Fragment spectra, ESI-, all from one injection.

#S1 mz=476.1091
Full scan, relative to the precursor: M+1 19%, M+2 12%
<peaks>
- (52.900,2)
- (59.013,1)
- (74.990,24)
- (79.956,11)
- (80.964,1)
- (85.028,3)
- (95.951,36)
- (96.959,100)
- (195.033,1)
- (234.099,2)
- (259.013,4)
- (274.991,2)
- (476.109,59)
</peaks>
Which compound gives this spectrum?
Level 2: (Methylsulfanyl)octyl glucosinolate | C16H31NO9S3 | [M-H]- | CSCCCCCCCCC(=NOS(=O)(=O)O)SC1OC(CO)C(O)C(O)C1O. Belongs to Organooxygen compounds. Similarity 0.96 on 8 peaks. Elutes at 287 s. Energy setting: 30.
Assigned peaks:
- m/z 74.990 C2H3OS-
- m/z 80.964 HO3S-
- m/z 85.028 C4H5O2-
- m/z 96.959 HO4S- hydrogen sulfate
- m/z 195.033 C6H11O5S-
- m/z 476.109 precursor

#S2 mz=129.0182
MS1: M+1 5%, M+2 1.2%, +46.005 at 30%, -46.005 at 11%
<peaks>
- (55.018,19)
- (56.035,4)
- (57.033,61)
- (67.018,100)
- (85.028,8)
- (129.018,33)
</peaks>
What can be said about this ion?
Ion formula C5H5O4-; adduct and structure open. Elutes at 287 s. Energy setting: 30.
Assigned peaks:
- m/z 55.018 C3H3O-
- m/z 57.033 C3H5O-
- m/z 67.018 C4H3O-
- m/z 85.028 C4H5O2-
- m/z 129.018 precursor

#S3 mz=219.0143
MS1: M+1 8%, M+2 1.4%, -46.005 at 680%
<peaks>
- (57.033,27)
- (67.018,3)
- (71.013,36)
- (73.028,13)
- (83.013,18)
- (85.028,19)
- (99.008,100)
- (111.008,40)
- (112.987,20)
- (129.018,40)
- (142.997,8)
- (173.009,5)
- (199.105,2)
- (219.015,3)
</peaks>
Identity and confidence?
Ion formula C7H7O8-; adduct and structure open. Elutes at 286 s. Energy setting: 30.
Assigned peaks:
- m/z 57.033 C3H5O-
- m/z 71.013 C3H3O2-
- m/z 73.028 C3H5O2-
- m/z 83.013 C4H3O2-
- m/z 85.028 C4H5O2-
- m/z 99.008 C4H3O3-
- m/z 111.008 C5H3O3-
- m/z 112.987 C4HO4-
- m/z 129.018 C5H5O4-
- m/z 142.997 C5H3O5-

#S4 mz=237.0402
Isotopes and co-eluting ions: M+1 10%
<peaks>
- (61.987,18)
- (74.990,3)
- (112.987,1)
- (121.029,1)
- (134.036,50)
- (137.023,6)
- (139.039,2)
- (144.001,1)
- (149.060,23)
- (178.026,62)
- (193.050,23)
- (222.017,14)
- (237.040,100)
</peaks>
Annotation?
Ion formula C11H9O6-; adduct and structure open. Class: Cinnamic acids and derivatives. Elutes at 285 s. Energy setting: 30.
Assigned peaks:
- m/z 137.023 C7H5O3-
- m/z 149.060 C9H9O2-
- m/z 193.050 C10H9O4-
- m/z 237.040 precursor

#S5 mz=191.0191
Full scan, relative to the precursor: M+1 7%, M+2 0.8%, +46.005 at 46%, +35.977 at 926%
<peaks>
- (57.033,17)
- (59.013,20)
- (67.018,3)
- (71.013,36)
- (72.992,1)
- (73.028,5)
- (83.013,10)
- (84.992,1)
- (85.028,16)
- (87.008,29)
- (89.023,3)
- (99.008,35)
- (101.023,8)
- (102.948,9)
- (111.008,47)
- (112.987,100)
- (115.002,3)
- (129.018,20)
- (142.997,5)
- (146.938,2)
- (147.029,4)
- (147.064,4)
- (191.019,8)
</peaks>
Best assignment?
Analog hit: Dehydroascorbic acid | O=C1OC(C(O)CO)C(=O)C1=O | [M-H]- | delta +18.0106 | +H2O. That gives C6H7O7-. The link is tentative. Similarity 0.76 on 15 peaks. Elutes at 287 s. Energy setting: 30.
Assigned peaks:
- m/z 57.033 C3H5O-
- m/z 59.013 C2H3O2-
- m/z 67.018 C4H3O-
- m/z 71.013 C3H3O2-
- m/z 72.992 C2HO3-
- m/z 73.028 C3H5O2-
- m/z 83.013 C4H3O2-
- m/z 84.992 C3HO3-
- m/z 85.028 C4H5O2-
- m/z 87.008 C3H3O3-
- m/z 89.023 C3H5O3-
- m/z 99.008 C4H3O3-
- m/z 101.023 C4H5O3-
- m/z 111.008 C5H3O3-
- m/z 112.987 C4HO4-
- m/z 115.002 C4H3O4-
- m/z 129.018 C5H5O4-
- m/z 142.997 C5H3O5-
- m/z 147.029 C5H7O5-
- m/z 191.019 precursor

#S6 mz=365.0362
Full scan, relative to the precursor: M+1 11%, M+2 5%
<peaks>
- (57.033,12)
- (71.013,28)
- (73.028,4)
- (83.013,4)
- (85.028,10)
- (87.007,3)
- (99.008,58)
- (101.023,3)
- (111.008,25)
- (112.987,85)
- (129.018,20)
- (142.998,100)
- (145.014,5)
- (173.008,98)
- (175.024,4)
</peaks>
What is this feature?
Ion formula C12H13O13-; adduct and structure open. This ion alone may not settle the call. Elutes at 286 s. Energy setting: 30.
Assigned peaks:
- m/z 57.033 C3H5O-
- m/z 71.013 C3H3O2-
- m/z 83.013 C4H3O2-
- m/z 85.028 C4H5O2-
- m/z 99.008 C4H3O3-
- m/z 111.008 C5H3O3-
- m/z 112.987 C4HO4-
- m/z 129.018 C5H5O4-
- m/z 142.998 C5H3O5-
- m/z 145.014 C5H5O5-
- m/z 173.008 C6H5O6-

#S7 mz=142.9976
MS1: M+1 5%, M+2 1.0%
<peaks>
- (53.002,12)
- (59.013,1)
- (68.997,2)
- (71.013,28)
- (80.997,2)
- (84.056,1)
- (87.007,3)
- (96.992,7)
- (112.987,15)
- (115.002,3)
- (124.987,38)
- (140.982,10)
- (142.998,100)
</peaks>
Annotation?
Ion formula C5H3O5-; adduct and structure open. Elutes at 289 s. Energy setting: 30.
Assigned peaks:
- m/z 53.002 C3HO-
- m/z 68.997 C3HO2-
- m/z 71.013 C3H3O2-
- m/z 80.997 C4HO2-
- m/z 87.007 C3H3O3-
- m/z 96.992 C4HO3-
- m/z 112.987 C4HO4-
- m/z 115.002 C4H3O4-
- m/z 142.998 precursor

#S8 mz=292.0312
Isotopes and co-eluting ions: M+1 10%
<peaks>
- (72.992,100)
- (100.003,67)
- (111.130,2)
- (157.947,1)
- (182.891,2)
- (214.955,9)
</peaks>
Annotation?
C9H10NO10- fits the precursor and fragments; [M-H]- of C9H11NO10. Structure not assigned. Elutes at 287 s. Energy setting: 30.
Assigned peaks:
- m/z 72.992 C2HO3-
- m/z 100.003 C3H2NO3-

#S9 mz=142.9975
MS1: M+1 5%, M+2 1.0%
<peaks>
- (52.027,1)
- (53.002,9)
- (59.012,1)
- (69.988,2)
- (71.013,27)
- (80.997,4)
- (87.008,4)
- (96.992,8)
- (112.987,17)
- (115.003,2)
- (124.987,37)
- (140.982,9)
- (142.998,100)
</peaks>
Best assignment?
Ion formula C5H3O5-; adduct and structure open. Elutes at 285 s. Energy setting: 30.
Assigned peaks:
- m/z 53.002 C3HO-
- m/z 71.013 C3H3O2-
- m/z 80.997 C4HO2-
- m/z 87.008 C3H3O3-
- m/z 96.992 C4HO3-
- m/z 112.987 C4HO4-
- m/z 115.003 C4H3O4-
- m/z 142.998 precursor

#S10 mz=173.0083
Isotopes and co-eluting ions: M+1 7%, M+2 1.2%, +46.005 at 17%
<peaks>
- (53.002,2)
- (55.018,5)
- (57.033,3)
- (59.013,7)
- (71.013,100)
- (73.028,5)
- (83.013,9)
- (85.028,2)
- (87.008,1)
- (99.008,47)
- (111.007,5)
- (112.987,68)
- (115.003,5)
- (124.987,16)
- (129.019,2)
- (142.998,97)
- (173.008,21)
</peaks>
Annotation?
[M-H]-, C6H6O6, O=C1OC(C(O)CO)C(=O)C1=O, Dehydroascorbic acid [level 2]. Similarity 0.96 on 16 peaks. Co-elutes with S6, which gives this ion as a fragment: possibly formed in the source. Elutes at 288 s. Energy setting: 30.
Assigned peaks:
- m/z 53.002 C3HO-
- m/z 55.018 C3H3O-
- m/z 57.033 C3H5O-
- m/z 59.013 C2H3O2- acetate or sugar cross-ring ion
- m/z 71.013 C3H3O2-
- m/z 73.028 C3H5O2-
- m/z 83.013 C4H3O2-
- m/z 85.028 C4H5O2-
- m/z 87.008 C3H3O3-
- m/z 99.008 C4H3O3-
- m/z 111.007 C5H3O3-
- m/z 112.987 C4HO4-
- m/z 115.003 C4H3O4-
- m/z 129.019 C5H5O4-
- m/z 142.998 C5H3O5-
- m/z 173.008 precursor

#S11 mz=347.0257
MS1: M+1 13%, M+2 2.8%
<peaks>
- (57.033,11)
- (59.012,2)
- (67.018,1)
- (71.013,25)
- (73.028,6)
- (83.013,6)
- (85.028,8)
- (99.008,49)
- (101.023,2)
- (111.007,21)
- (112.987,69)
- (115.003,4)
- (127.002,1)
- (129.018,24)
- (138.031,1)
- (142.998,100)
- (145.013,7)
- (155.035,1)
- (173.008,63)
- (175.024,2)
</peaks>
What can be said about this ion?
Ion formula C12H11O12-; adduct and structure open. Elutes at 286 s. Energy setting: 30.
Assigned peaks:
- m/z 57.033 C3H5O-
- m/z 71.013 C3H3O2-
- m/z 73.028 C3H5O2-
- m/z 83.013 C4H3O2-
- m/z 85.028 C4H5O2-
- m/z 99.008 C4H3O3-
- m/z 111.007 C5H3O3-
- m/z 112.987 C4HO4-
- m/z 115.003 C4H3O4-
- m/z 129.018 C5H5O4-
- m/z 142.998 C5H3O5-
- m/z 145.013 C5H5O5-
- m/z 173.008 C6H5O6-

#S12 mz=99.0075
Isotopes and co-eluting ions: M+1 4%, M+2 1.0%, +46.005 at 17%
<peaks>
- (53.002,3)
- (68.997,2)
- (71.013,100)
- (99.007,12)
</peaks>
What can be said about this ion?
Ion C4H3O3-, likely [M-H]- of C4H4O3; structure open. Elutes at 289 s. Energy setting: 30.
Possible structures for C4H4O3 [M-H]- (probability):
- 2-(hydroxymethylidene)propanedial, O=CC(C=O)=CO 0.11
- O=CC=C(O)C=O (in silico) 0.06
- something else 0.83
Assigned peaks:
- m/z 71.013 C3H3O2-
- m/z 99.007 precursor

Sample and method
Organism or sample type: Arabidopsis thaliana
Mass spectrometer: Thermo Q Exactive HF hybrid Orbitrap
Method: HILIC amide, negative mode
Material: plant tissue
Title: Arabidopsis Nit1 knockout metabolomics
